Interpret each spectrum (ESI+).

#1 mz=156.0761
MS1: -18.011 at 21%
[86.0596,100] (C4H8NO+ (loss of C2H2N2O))
[128.0812,75] (C5H10N3O+ (loss of CO))
[156.0761,15] (C6H10N3O2+ precursor)
[111.0546,14] (C5H7N2O+ (loss of CH3NO))
[58.0648,13] (C3H8N+ (loss of C3H2N2O2))
[69.0331,10] (C4H5O+ (loss of C2H5N3O))
[111.0912,8]
[83.0600,7] (C4H7N2+ (loss of C2H3NO2))
[60.9766,4]
[154.1830,4]
Result: The ion is C6H10N3O2+. Estimated probability 1.00. Eluted at 340 s. Energy setting: 35.

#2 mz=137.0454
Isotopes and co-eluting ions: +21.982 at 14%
[137.0452,100] (C5H5N4O+ precursor)
[119.0346,21] (C5H3N4+ (loss of H2O))
[110.0344,15] (C4H4N3O+ (loss of HCN))
[55.0288,9] (C2H3N2+ (loss of C3H2N2O))
[94.0397,9] (C4H4N3+ (loss of HNCO))
[75.9359,4]
Result: C5H5N4O+; most likely C5H4N4O as [M+H]+. No structure assigned. Estimated probability 0.92. Eluted at 341 s. Energy setting: 35.
Candidates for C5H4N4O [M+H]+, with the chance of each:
  Hypoxanthine, Oc1ncnc2nc[nH]c12 (0.41)
  Allopurinol, Oc1ncnc2n[nH]cc12 (0.13)
  other (0.46)

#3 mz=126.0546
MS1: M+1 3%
[126.0544,100] (C6H8NO2+ precursor)
[71.0124,8] (C3H3O2+ (loss of C3H5N))
[53.0383,7] (C4H5+ (loss of C2H3NO2))
[81.0331,7] (C5H5O+ (loss of CH3NO))
[56.0492,5] (C3H6N+ (loss of C3H2O2))
[70.0648,4] (C4H8N+ (loss of C2O2))
[80.0491,4] (C5H6N+ (loss of CH2O2))
[54.0335,4] (C3H4N+ (loss of C3H4O2))
[57.0332,3] (C3H5O+ (loss of C3H3NO))
[109.0281,2] (C6H5O2+ (loss of NH3))
[98.0596,2] (C5H8NO+ (loss of CO))
[55.0540,2] (C4H7+ (loss of C2HNO2))
[68.9968,2] (C3HO2+ (loss of C3H7N))
[55.0176,2] (C3H3O+ (loss of C3H5NO))
[84.9594,2]
[108.0440,1] (C6H6NO+ (loss of H2O))
Result: The ion is C6H8NO2+. Estimated probability 1.00. Eluted at 342 s. Energy setting: 35.

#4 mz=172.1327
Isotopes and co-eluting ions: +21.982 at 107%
[172.1326,100] (C9H18NO2+ precursor)
[58.0648,14] (C3H8N+)
[114.0911,4] (C6H12NO+ (loss of C3H6O))
[98.0962,4] (C6H12N+ (loss of C3H6O2))
[116.8759,3]
[99.9377,3]
Result: The ion is C9H18NO2+. Estimated probability 1.00. Eluted at 344 s. Energy setting: 35.

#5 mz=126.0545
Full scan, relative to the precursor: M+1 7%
[126.0544,100] (C6H8NO2+ precursor)
[71.0124,9] (C3H3O2+ (loss of C3H5N))
[53.0383,7] (C4H5+ (loss of C2H3NO2))
[81.0331,6] (C5H5O+ (loss of CH3NO))
[56.0492,5] (C3H6N+ (loss of C3H2O2))
[80.0491,5] (C5H6N+ (loss of CH2O2))
[54.0336,4] (C3H4N+ (loss of C3H4O2))
[70.0648,4] (C4H8N+ (loss of C2O2))
[109.0280,2] (C6H5O2+ (loss of NH3))
[108.0440,2] (C6H6NO+ (loss of H2O))
[98.0595,2] (C5H8NO+ (loss of CO))
[55.0175,2] (C3H3O+ (loss of C3H5NO))
[57.0332,2] (C3H5O+ (loss of C3H3NO))
[68.9967,2] (C3HO2+ (loss of C3H7N))
[55.0540,1] (C4H7+ (loss of C2HNO2))
[56.0507,1]
[58.0648,1]
[74.8950,1]
[63.0597,1]
Result: The ion is C6H8NO2+. Estimated probability 1.00. Eluted at 345 s. Energy setting: 35.

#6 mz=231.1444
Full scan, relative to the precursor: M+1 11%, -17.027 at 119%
[172.0962,100] (C8H14NO3+ (loss of CH5N3))
[231.1443,41] (C9H19N4O3+ precursor)
[90.0546,30] (C3H8NO2+)
[112.0752,25] (C6H10NO+)
[171.1122,19] (C8H15N2O2+ (loss of CH4N2O))
[55.0540,16] (C4H7+)
[100.0753,13] (C5H10NO+)
[161.9602,9]
[103.0995,6]
[56.0493,6] (C3H6N+)
[167.9437,6]
[126.1014,5] (C6H12N3+)
[125.9077,5]
Result: C9H19N4O3+; most likely C9H18N4O3 as [M+H]+. No structure assigned. Estimated probability 0.98. Eluted at 346 s. Energy setting: 35.
Candidates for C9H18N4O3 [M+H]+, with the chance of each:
  COC(=O)CNC(=O)CCCCN=C(N)N (in silico) (0.09)
  NC(N)=NCCCCC(=O)NCCC(=O)O (in silico) (0.08)
  other (0.83)

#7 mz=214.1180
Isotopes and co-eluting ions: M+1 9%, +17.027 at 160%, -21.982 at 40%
[70.0648,100] (C4H8N+)
[196.1075,40] (C9H14N3O2+ (loss of H2O))
[112.0865,12] (C5H10N3+)
[177.0944,5]
[192.8063,5]
[60.0171,5]
Result: The ion is C9H16N3O3+. Estimated probability 0.99. Eluted at 346 s. Energy setting: 35.

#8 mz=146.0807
[86.0596,100] (C4H8NO+ (loss of C2H4O2))
[68.0491,56] (C4H6N+ (loss of C2H6O3))
[55.0539,29] (C4H7+ (loss of C2H5NO3))
[146.0806,17] (C6H12NO3+ precursor)
[101.0592,14] (C5H9O2+ (loss of CH3NO))
[87.0629,10]
[84.0804,10] (C5H10N+ (loss of CH2O3))
[62.9287,9]
[58.0648,8] (C3H8N+ (loss of C3H4O3))
[59.0488,7] (C3H7O+ (loss of C3H5NO2))
[121.9656,5]
[128.0702,4] (C6H10NO2+ (loss of H2O))
Result: C6H12NO3+; most likely C6H11NO3 as [M+H]+. No structure assigned. Estimated probability 0.98. Eluted at 346 s. Energy setting: 35.
Candidates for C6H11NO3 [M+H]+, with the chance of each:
  COC(=O)C1CC(O)CN1 (0.43)
  other (0.57)

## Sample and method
Organism or sample type: Homo sapiens
Mass spectrometer: Obitrap ID-X Tribrid
Time: 2-10 days (fresh, pre-placement)
Method: HILIC, positive ESI, metabolomics
Decomposition stage: Fresh
Material: tibial bone
Clinical group: deceased body donor
Data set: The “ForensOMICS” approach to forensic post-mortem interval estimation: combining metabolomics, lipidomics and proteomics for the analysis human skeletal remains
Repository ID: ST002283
